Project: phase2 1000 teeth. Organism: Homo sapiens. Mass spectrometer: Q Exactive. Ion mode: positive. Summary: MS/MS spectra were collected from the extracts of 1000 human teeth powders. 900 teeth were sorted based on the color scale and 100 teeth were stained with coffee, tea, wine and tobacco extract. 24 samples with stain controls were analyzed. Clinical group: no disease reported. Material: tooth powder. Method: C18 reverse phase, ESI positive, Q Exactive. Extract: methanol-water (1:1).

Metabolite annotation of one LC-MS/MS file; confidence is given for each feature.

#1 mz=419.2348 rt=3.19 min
pico 129.0534 intens. 100 C6H9O3+; pico 113.0587 intens. 70 C6H9O2+; pico 273.1782 intens. 62 C13H25N2O4+ (loss of C6H10O4); pico 255.1679 intens. 61 C13H23N2O3+ (loss of C6H12O5); pico 168.1368 intens. 38 C10H18NO+; pico 87.0433 intens. 27 C4H7O2+; pico 317.2041 intens. 21 C15H29N2O5+ (loss of C4H6O3); pico 357.1985 intens. 13 C17H29N2O6+ (loss of C2H6O2); pico 88.0386 intens. 12 C3H6NO2+; pico 183.1477 intens. 11 C10H19N2O+; pico 229.1890 intens. 9 C12H25N2O2+ (loss of C7H10O6); pico 140.1420 intens. 7 C9H18N+; pico 185.1634 intens. 7 C10H21N2O+; pico 98.0956 intens. 7 C6H12N+; pico 401.2246 intens. 5 C19H33N2O7+ (loss of H2O); pico 212.1618 intens. 5 C12H22NO2+; pico 112.0747 intens. 4 C6H10NO+; pico 229.1537 intens. 4; pico 211.1420 intens. 4; pico 126.0904 intens. 3; pico 224.1624 intens. 3; pico 419.2336 intens. 3 precursor
C19H35N2O8+; most likely C19H34N2O8 as [M+H]+. No structure assigned. Confidence 0.98.

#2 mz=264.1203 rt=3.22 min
pico 194.0794 intens. 100 C10H12NO3+ (loss of C4H6O); pico 122.0589 intens. 50 C7H8NO+ (loss of C7H10O3); pico 178.0846 intens. 43 C10H12NO2+ (loss of C4H6O2); pico 113.0587 intens. 33 C6H9O2+ (loss of C8H9NO2); pico 166.0484 intens. 19 C8H8NO3+ (loss of C6H10O); pico 150.0537 intens. 7 C8H8NO2+ (loss of C6H10O2); pico 176.0693 intens. 7 C10H10NO2+ (loss of C4H8O2); pico 148.0379 intens. 5 C8H6NO2+ (loss of C6H12O2); pico 246.1099 intens. 4 C14H16NO3+ (loss of H2O); pico 264.1183 intens. 4 precursor; pico 94.0643 intens. 3; pico 218.1156 intens. 2; pico 132.0794 intens. 2; pico 148.0742 intens. 2
Ion formula C14H18NO4+; adduct and structure open. Confidence 0.99.

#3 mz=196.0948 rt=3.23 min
pico 196.0950 intens. 100 precursor; pico 168.0641 intens. 59 C8H10NO3+ (loss of C2H4); pico 181.0718 intens. 48 C9H11NO3+•; pico 153.0407 intens. 25 C7H7NO3+•; pico 113.9626 intens. 14; pico 131.9732 intens. 7; pico 150.0062 intens. 7; pico 131.9954 intens. 5; pico 136.0380 intens. 4 C7H6NO2+ (loss of C3H8O); pico 109.0639 intens. 4 C7H9O+ (loss of C3H5NO2); pico 119.9499 intens. 1; pico 172.9762 intens. 1; pico 149.9605 intens. 1; pico 125.9627 intens. 1; pico 155.0806 intens. 1; pico 113.9855 intens. 1; pico 143.9741 intens. 1; pico 81.0691 intens. 1; pico 178.1201 intens. 1; pico 164.0819 intens. 1; pico 118.9418 intens. 1; pico 154.1214 intens. 1
C10H14NO3+; most likely C10H13NO3 as [M+H]+. No structure assigned. Likely class: Benzene and substituted derivatives. Confidence 0.96.

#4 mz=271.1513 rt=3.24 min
pico 123.1156 intens. 100 C9H15+ (loss of C5H8O5); pico 225.1466 intens. 43 C13H21O3+ (loss of CH2O2); pico 151.1104 intens. 36 C10H15O+ (loss of C4H8O4); pico 253.1410 intens. 31 C14H21O4+ (loss of H2O); pico 271.1514 intens. 23 precursor; pico 109.1002 intens. 22 C8H13+ (loss of C6H10O5); pico 81.0693 intens. 12 C6H9+ (loss of C8H14O5); pico 131.0326 intens. 11 C5H7O4+ (loss of C9H16O); pico 169.1208 intens. 7 C10H17O2+ (loss of C4H6O3); pico 109.0638 intens. 6 C7H9O+ (loss of C7H14O4); pico 157.0481 intens. 5 C7H9O4+ (loss of C7H14O); pico 107.0845 intens. 5 C8H11+ (loss of C6H12O5); pico 123.0796 intens. 4 C8H11O+ (loss of C6H12O4); pico 85.0277 intens. 4; pico 133.0999 intens. 4; pico 99.0432 intens. 4; pico 111.0794 intens. 3; pico 95.0847 intens. 3; pico 93.0690 intens. 2; pico 103.0381 intens. 2; pico 95.0482 intens. 2; pico 83.0849 intens. 2
Ion formula C14H23O5+; adduct and structure open. Confidence 0.99.

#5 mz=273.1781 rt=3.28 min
pico 168.1367 intens. 100 C10H18NO+ (loss of C3H7NO3); pico 273.1781 intens. 31 precursor; pico 211.1421 intens. 15 C11H19N2O2+ (loss of C2H6O2); pico 112.0746 intens. 13 C6H10NO+ (loss of C7H15NO3); pico 183.1474 intens. 13 C10H19N2O+ (loss of C3H6O3); pico 255.1679 intens. 11 C13H23N2O3+ (loss of H2O); pico 229.1889 intens. 10 C12H25N2O2+ (loss of CO2); pico 112.1110 intens. 8 C7H14N+ (loss of C6H11NO4); pico 98.0955 intens. 7 C6H12N+ (loss of C7H13NO4); pico 185.1631 intens. 6 C10H21N2O+ (loss of C3H4O3); pico 126.0901 intens. 6 C7H12NO+ (loss of C6H13NO3); pico 151.1104 intens. 5 C10H15O+ (loss of C3H10N2O3); pico 140.1420 intens. 4 C9H18N+ (loss of C4H7NO4); pico 126.1265 intens. 4 C8H16N+ (loss of C5H9NO4); pico 123.1156 intens. 4 C9H15+ (loss of C4H10N2O4); pico 88.0385 intens. 3; pico 212.1626 intens. 3; pico 83.0849 intens. 3; pico 229.1542 intens. 2; pico 125.0949 intens. 2; pico 142.1577 intens. 2; pico 98.0591 intens. 2
Ion formula C13H25N2O4+; adduct and structure open. Confidence 1.00.

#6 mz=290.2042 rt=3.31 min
pico 273.1782 intens. 100 C13H25N2O4+ (loss of NH3); pico 168.1368 intens. 57 C10H18NO+ (loss of C3H10N2O3); pico 98.0956 intens. 12 C6H12N+ (loss of C7H16N2O4); pico 185.1631 intens. 11 C10H21N2O+ (loss of C3H7NO3); pico 229.1888 intens. 11 C12H25N2O2+ (loss of CH3NO2); pico 255.1680 intens. 10 C13H23N2O3+ (loss of H2O + NH3); pico 89.0589 intens. 8 C4H9O2+; pico 229.1532 intens. 7 C11H21N2O3+ (loss of C2H7NO); pico 112.0747 intens. 6 C6H10NO+ (loss of C7H18N2O3); pico 133.0846 intens. 6 C6H13O3+ (loss of C7H15N3O); pico 126.0901 intens. 5 C7H12NO+ (loss of C6H16N2O3); pico 134.0881 intens. 4; pico 211.1422 intens. 4; pico 126.1265 intens. 4; pico 212.1625 intens. 4; pico 90.0623 intens. 3; pico 151.1104 intens. 2; pico 113.0589 intens. 2; pico 112.1110 intens. 2; pico 83.0483 intens. 1; pico 140.1422 intens. 1; pico 114.0619 intens. 1
Ion formula C13H28N3O4+; adduct and structure open. Likely class: Carboxylic acids and derivatives. Confidence 0.97.

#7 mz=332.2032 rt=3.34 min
pico 297.1667 intens. 100 C16H25O5+ (loss of H2O + NH3); pico 267.1564 intens. 19 C15H23O4+ (loss of CH7NO2); pico 123.1156 intens. 15 C9H15+; pico 151.1104 intens. 11 C10H15O+ (loss of C6H15NO5); pico 225.1466 intens. 9 C13H21O3+ (loss of C3H9NO3); pico 109.1003 intens. 5 C8H13+; pico 203.0603 intens. 4; pico 129.0533 intens. 4; pico 113.0587 intens. 3; pico 315.1778 intens. 3; pico 81.0692 intens. 3; pico 147.0637 intens. 3; pico 109.0639 intens. 2; pico 175.0587 intens. 2; pico 133.0999 intens. 2; pico 85.0278 intens. 1; pico 201.0736 intens. 1; pico 107.0846 intens. 1; pico 114.0620 intens. 1; pico 135.1155 intens. 1; pico 207.1365 intens. 1; pico 215.0897 intens. 1
Ion formula C16H30NO6+; adduct and structure open. Confidence 1.00.

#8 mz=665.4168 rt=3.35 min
pico 169.1320 intens. 100 C9H17N2O+; pico 197.1266 intens. 53 C10H17N2O2+; pico 328.2198 intens. 51 C16H30N3O4+; pico 86.0957 intens. 30 C5H12N+; pico 231.1682 intens. 6 C11H23N2O3+; pico 435.2564 intens. 5 C22H35N4O5+; pico 506.3277 intens. 3; pico 310.2084 intens. 3; pico 534.3253 intens. 3; pico 441.3041 intens. 2; pico 338.2046 intens. 2; pico 282.2145 intens. 1; pico 211.1423 intens. 1
C33H57N6O8+; most likely C33H56N6O8 as [M+H]+. No structure assigned. Likely class: Polypeptides. Confidence 0.98.

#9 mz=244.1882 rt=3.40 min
pico 226.1780 intens. 100 C13H24NO2+ (loss of H2O); pico 180.1729 intens. 33 C12H22N+ (loss of CH2O2 + H2O); pico 163.1465 intens. 16 C12H19+ (loss of CH7NO3); pico 81.0692 intens. 9 C6H9+ (loss of C7H17NO3); pico 95.0846 intens. 8 C7H11+ (loss of C6H15NO3); pico 83.0848 intens. 8 C6H11+ (loss of C7H15NO3); pico 107.0844 intens. 7 C8H11+ (loss of C5H15NO3); pico 208.1675 intens. 7 C13H22NO+ (loss of 2 H2O); pico 121.0999 intens. 7 C9H13+ (loss of C4H13NO3); pico 181.1568 intens. 7 C12H21O+ (loss of CH5NO2); pico 198.1832 intens. 6 C12H24NO+ (loss of CH2O2); pico 97.1002 intens. 6 C7H13+ (loss of C6H13NO3); pico 173.1308 intens. 5 C13H17+ (loss of H9NO3); pico 93.0690 intens. 4; pico 124.1108 intens. 3; pico 111.0793 intens. 3; pico 97.0639 intens. 3; pico 138.1263 intens. 2; pico 109.1001 intens. 2; pico 135.1154 intens. 2; pico 114.0902 intens. 2; pico 227.1619 intens. 2
C13H26NO3+; most likely C13H25NO3 as [M+H]+. No structure assigned. Likely class: Fatty Acyls. Confidence 0.99.
Chance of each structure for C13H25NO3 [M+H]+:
13-amino-13-oxotridecanoic acid, NC(=O)CCCCCCCCCCCC(=O)O (in silico) 0.21
not listed 0.79

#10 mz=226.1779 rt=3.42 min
pico 226.1780 intens. 100 precursor; pico 180.1729 intens. 72 C12H22N+ (loss of CH2O2); pico 163.1466 intens. 32 C12H19+ (loss of CH5NO2); pico 81.0693 intens. 24 C6H9+ (loss of C7H15NO2); pico 83.0849 intens. 22 C6H11+ (loss of C7H13NO2); pico 95.0847 intens. 21 C7H11+ (loss of C6H13NO2); pico 107.0845 intens. 17 C8H11+ (loss of C5H13NO2); pico 121.1000 intens. 15 C9H13+ (loss of C4H11NO2); pico 97.1003 intens. 15 C7H13+ (loss of C6H11NO2); pico 124.1191 intens. 14; pico 181.1570 intens. 11 C12H21O+ (loss of CH3NO); pico 123.1157 intens. 11 C9H15+ (loss of C4H9NO2); pico 93.0690 intens. 10 C7H9+ (loss of C6H15NO2); pico 198.1832 intens. 10; pico 173.1310 intens. 9 C13H17+ (loss of 2 H2O + NH3); pico 208.1675 intens. 8 C13H22NO+ (loss of H2O); pico 111.0795 intens. 7 C7H11O+ (loss of C6H13NO); pico 124.1107 intens. 7 C8H14N+ (loss of C5H10O2); pico 97.0639 intens. 6 C6H9O+ (loss of C7H15NO); pico 109.1002 intens. 6 C8H13+ (loss of C5H11NO2); pico 138.1265 intens. 6 C9H16N+ (loss of C4H8O2); pico 152.1138 intens. 6
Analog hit: Brassylic acid | O=C(O)CCCCCCCCCCCC(=O)O | [M+H-H2O]+ | delta -0.9840 | +HN -O. That gives C13H24NO2+. The formula is firmer than the structure. May be an in-source fragment of 9.

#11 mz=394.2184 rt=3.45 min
pico 161.0946 intens. 100 C11H13O+; pico 119.0480 intens. 69 C8H7O+; pico 209.1153 intens. 34 C12H17O3+ (loss of C9H15NO3); pico 191.1047 intens. 23 C12H15O2+; pico 377.2134 intens. 18; pico 149.0584 intens. 16 C9H9O2+; pico 89.0589 intens. 10; pico 131.0479 intens. 8 C9H7O+; pico 133.0846 intens. 6; pico 113.0586 intens. 6 C6H9O2+; pico 173.0944 intens. 6 C12H13O+; pico 91.0533 intens. 4; pico 159.0791 intens. 2; pico 135.0789 intens. 2; pico 201.1099 intens. 2; pico 245.1356 intens. 1; pico 244.1310 intens. 1; pico 145.0636 intens. 1; pico 107.0481 intens. 1; pico 155.1053 intens. 1; pico 129.0897 intens. 1
C21H32NO6+; most likely C21H28O6 as [M+NH4]+. No structure assigned. Likely class: Benzene and substituted derivatives. Confidence 0.97.
Chance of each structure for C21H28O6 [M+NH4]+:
Bisphenol A bis(2,3-dihydroxypropyl) ether, CC(C)(c1ccc(OCC(O)CO)cc1)c1ccc(OCC(O)CO)cc1 0.33
CC(C)(c1ccccc1OCC(O)CO)c1ccccc1OCC(O)CO 0.04
not listed 0.63

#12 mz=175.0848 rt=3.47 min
pico 175.0850 intens. 100 precursor; pico 135.0666 intens. 40 C8H9NO+•; pico 134.0588 intens. 24 C8H8NO+ (loss of C2H3N); pico 160.0617 intens. 11 C9H8N2O+•; pico 106.0642 intens. 6 C7H8N+ (loss of C3H3NO); pico 147.0902 intens. 4 C9H11N2+ (loss of CO); pico 132.0433 intens. 3 C8H6NO+ (loss of C2H5N); pico 122.0590 intens. 2 C7H8NO+ (loss of C3H3N); pico 120.0432 intens. 2 C7H6NO+ (loss of C3H5N); pico 130.0310 intens. 1; pico 107.0722 intens. 1; pico 88.0207 intens. 1; pico 146.0580 intens. 1; pico 132.0668 intens. 1; pico 133.0749 intens. 1; pico 113.0589 intens. 1; pico 148.0744 intens. 1; pico 92.9487 intens. 1; pico 130.0637 intens. 1
Ion formula C10H11N2O+; adduct and structure open. Confidence 0.99.

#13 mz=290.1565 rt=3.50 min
pico 113.0587 intens. 100 C6H9O2+ (loss of C7H15NO4); pico 99.0432 intens. 45 C5H7O2+ (loss of C8H17NO4); pico 220.0584 intens. 11; pico 219.0552 intens. 5; pico 168.1368 intens. 3; pico 204.0638 intens. 2; pico 186.0533 intens. 1
C13H24NO6+; most likely C13H20O6 as [M+NH4]+. No structure assigned. Likely class: Carboxylic acids and derivatives. Confidence 0.96.
Chance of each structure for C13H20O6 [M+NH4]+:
C=CC(=O)OCCOCCOCCOC(=O)C(=C)C 0.13
not listed 0.87

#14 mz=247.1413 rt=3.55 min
pico 101.0588 intens. 100 C5H9O2+ (loss of C9H10N2); pico 106.0641 intens. 56 C7H8N+ (loss of C7H11NO2); pico 147.0903 intens. 53 C9H11N2+ (loss of C5H8O2); pico 206.1156 intens. 37 C12H16NO2+ (loss of C2H3N); pico 247.1417 intens. 29 precursor; pico 115.0743 intens. 26 C6H11O2+ (loss of C8H8N2); pico 229.1314 intens. 23 C14H17N2O+ (loss of H2O); pico 83.0485 intens. 3; pico 97.0639 intens. 3; pico 159.0902 intens. 3; pico 93.0564 intens. 1; pico 108.0797 intens. 1
Ion formula C14H19N2O2+; adduct and structure open. Likely class: Organonitrogen compounds. Confidence 1.00.

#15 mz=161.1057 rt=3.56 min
pico 120.0796 intens. 100 C8H10N+ (loss of C2H3N); pico 107.0719 intens. 98 C7H9N+•; pico 161.1058 intens. 78 precursor; pico 106.0641 intens. 6 C7H8N+ (loss of C3H5N); pico 108.0796 intens. 2; pico 146.0825 intens. 2
Ion formula C10H13N2+; adduct and structure open. Likely class: Organonitrogen compounds. Confidence 1.00.

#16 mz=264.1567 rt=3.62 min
pico 113.0587 intens. 100 C6H9O2+ (loss of C9H13NO); pico 178.1210 intens. 34 C11H16NO+ (loss of C4H6O2); pico 133.0874 intens. 20; pico 264.1569 intens. 20 precursor; pico 160.1107 intens. 10 C11H14N+ (loss of C4H8O3); pico 134.0952 intens. 7 C9H12N+ (loss of C6H10O3); pico 132.0795 intens. 3; pico 145.0871 intens. 1
Ion formula C15H22NO3+; adduct and structure open. Confidence 0.99.

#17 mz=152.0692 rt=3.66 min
pico 152.0693 intens. 100 precursor; pico 137.0459 intens. 70 C7H7NO2+•; pico 134.0588 intens. 20 C8H8NO+ (loss of H2O); pico 108.0798 intens. 14 C7H10N+ (loss of CO2); pico 93.0565 intens. 8 C6H7N+•; pico 120.0434 intens. 3 C7H6NO+ (loss of CH4O); pico 88.0224 intens. 3; pico 106.0642 intens. 2
Ion formula C8H10NO2+; adduct and structure open. Likely class: Benzene and substituted derivatives. May be an in-source fragment. Confidence 1.00.

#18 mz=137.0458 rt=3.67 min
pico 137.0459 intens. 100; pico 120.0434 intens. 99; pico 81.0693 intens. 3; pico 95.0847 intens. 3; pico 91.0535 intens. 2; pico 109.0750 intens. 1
Unknown.

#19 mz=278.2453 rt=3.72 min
pico 219.1726 intens. 100 C15H23O+ (loss of C3H9N); pico 191.1406 intens. 12 C13H19O+ (loss of C5H13N); pico 189.0527 intens. 2; pico 203.1414 intens. 2; pico 113.0586 intens. 2; pico 260.1732 intens. 2; pico 236.1694 intens. 2; pico 278.2423 intens. 1 precursor; pico 88.0755 intens. 1; pico 125.0959 intens. 1; pico 231.1434 intens. 1; pico 147.1378 intens. 1; pico 95.9481 intens. 1
Ion formula C18H32NO+; adduct and structure open. Likely class: Benzene and substituted derivatives. Confidence 0.94.

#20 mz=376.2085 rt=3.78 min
pico 115.0744 intens. 100 C6H11O2+; pico 191.1050 intens. 90 C12H15O2+ (loss of C9H15NO3); pico 209.1155 intens. 54 C12H17O3+ (loss of C9H13NO2); pico 135.0792 intens. 34 C9H11O+; pico 204.0637 intens. 32 C11H10NO3+ (loss of C10H20O2); pico 203.0601 intens. 25; pico 173.0947 intens. 22 C12H13O+; pico 113.0588 intens. 17 C6H9O2+; pico 186.0528 intens. 8 C11H8NO2+ (loss of C10H22O3); pico 97.0639 intens. 8 C6H9O+; pico 376.2075 intens. 7 precursor; pico 185.0494 intens. 6; pico 256.1708 intens. 2; pico 143.0245 intens. 2; pico 341.1689 intens. 2; pico 227.1264 intens. 2; pico 229.1407 intens. 2; pico 85.0642 intens. 2; pico 81.0694 intens. 1; pico 141.0896 intens. 1; pico 219.0561 intens. 1; pico 131.0691 intens. 1
Ion formula C21H30NO5+; adduct and structure open. Likely class: Benzene and substituted derivatives. Confidence 0.99.

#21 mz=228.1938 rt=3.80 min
pico 95.0847 intens. 100 C7H11+ (loss of C6H15NO2); pico 175.1466 intens. 77 C13H19+ (loss of 2 H2O + NH3); pico 109.1003 intens. 64 C8H13+ (loss of C5H13NO2); pico 81.0694 intens. 42 C6H9+ (loss of C7H17NO2); pico 83.0849 intens. 37 C6H11+ (loss of C7H15NO2); pico 193.1570 intens. 30 C13H21O+ (loss of H2O + NH3); pico 97.1004 intens. 30 C7H13+ (loss of C6H13NO2); pico 133.1000 intens. 22 C10H13+ (loss of C3H13NO2); pico 119.0845 intens. 18 C9H11+ (loss of C4H15NO2); pico 147.1155 intens. 13 C11H15+ (loss of C2H11NO2); pico 228.1938 intens. 13 precursor; pico 93.0691 intens. 12 C7H9+ (loss of C6H17NO2); pico 151.1469 intens. 12 C11H19+ (loss of C2H7NO2); pico 111.0795 intens. 11 C7H11O+ (loss of C6H15NO); pico 211.1675 intens. 9 C13H23O2+ (loss of NH3); pico 123.1157 intens. 9 C9H15+ (loss of C4H11NO2); pico 97.0640 intens. 9 C6H9O+ (loss of C7H17NO); pico 137.0948 intens. 8; pico 105.0690 intens. 8 C8H9+ (loss of C5H17NO2); pico 149.1313 intens. 8 C11H17+ (loss of C2H9NO2); pico 107.0846 intens. 7 C8H11+ (loss of C5H15NO2); pico 135.1156 intens. 7 C10H15+ (loss of C3H11NO2)
Ion formula C13H26NO2+; adduct and structure open. Likely class: Fatty Acyls. Confidence 1.00.

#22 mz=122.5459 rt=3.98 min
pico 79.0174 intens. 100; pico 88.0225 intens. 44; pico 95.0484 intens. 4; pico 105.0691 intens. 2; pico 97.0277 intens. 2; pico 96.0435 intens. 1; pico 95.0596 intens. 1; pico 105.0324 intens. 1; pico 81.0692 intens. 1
Unassigned.

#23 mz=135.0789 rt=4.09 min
pico 135.0793 intens. 100 precursor; pico 107.0482 intens. 93 C7H7O+ (loss of C2H4); pico 95.0484 intens. 11 C6H7O+ (loss of C3H4); pico 107.0846 intens. 5 C8H11+ (loss of CO); pico 79.0537 intens. 1; pico 91.0535 intens. 1
Ion formula C9H11O+; adduct and structure open. Likely class: Phenol ethers. Confidence 1.00.

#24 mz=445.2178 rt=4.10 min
pico 143.0690 intens. 100 C7H11O3+; pico 135.0792 intens. 73 C9H11O+; pico 209.1154 intens. 56 C12H17O3+; pico 173.0946 intens. 16 C12H13O+; pico 87.0434 intens. 7 C4H7O2+; pico 107.0482 intens. 6 C7H7O+; pico 191.1049 intens. 5 C12H15O2+; pico 277.1407 intens. 3; pico 161.0947 intens. 3
C25H33O7+; most likely C25H32O7 as [M+H]+. No structure assigned. Likely class: Benzene and substituted derivatives. Confidence 0.98.
Chance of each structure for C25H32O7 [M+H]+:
C=C(C)C(=O)OCC(O)COc1ccc(C(C)(C)c2ccc(OCC(O)CO)cc2)cc1 (in silico) 0.19
CC=CC(=O)OCC(O)COc1ccc(C(C)(C)c2ccc(OCC(O)CO)cc2)cc1 (in silico) 0.03
not listed 0.78

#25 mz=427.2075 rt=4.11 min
pico 135.0792 intens. 100 C9H11O+; pico 173.0946 intens. 79 C12H13O+; pico 209.1154 intens. 58 C12H17O3+; pico 107.0482 intens. 9 C7H7O+; pico 145.0635 intens. 3; pico 191.1050 intens. 3; pico 143.0690 intens. 2; pico 113.0587 intens. 2; pico 161.0947 intens. 2; pico 259.1304 intens. 1; pico 91.0535 intens. 1; pico 117.0687 intens. 1; pico 95.0484 intens. 1; pico 293.1522 intens. 1
Ion formula C25H31O6+; adduct and structure open. Likely class: Benzene and substituted derivatives. Confidence 0.98.
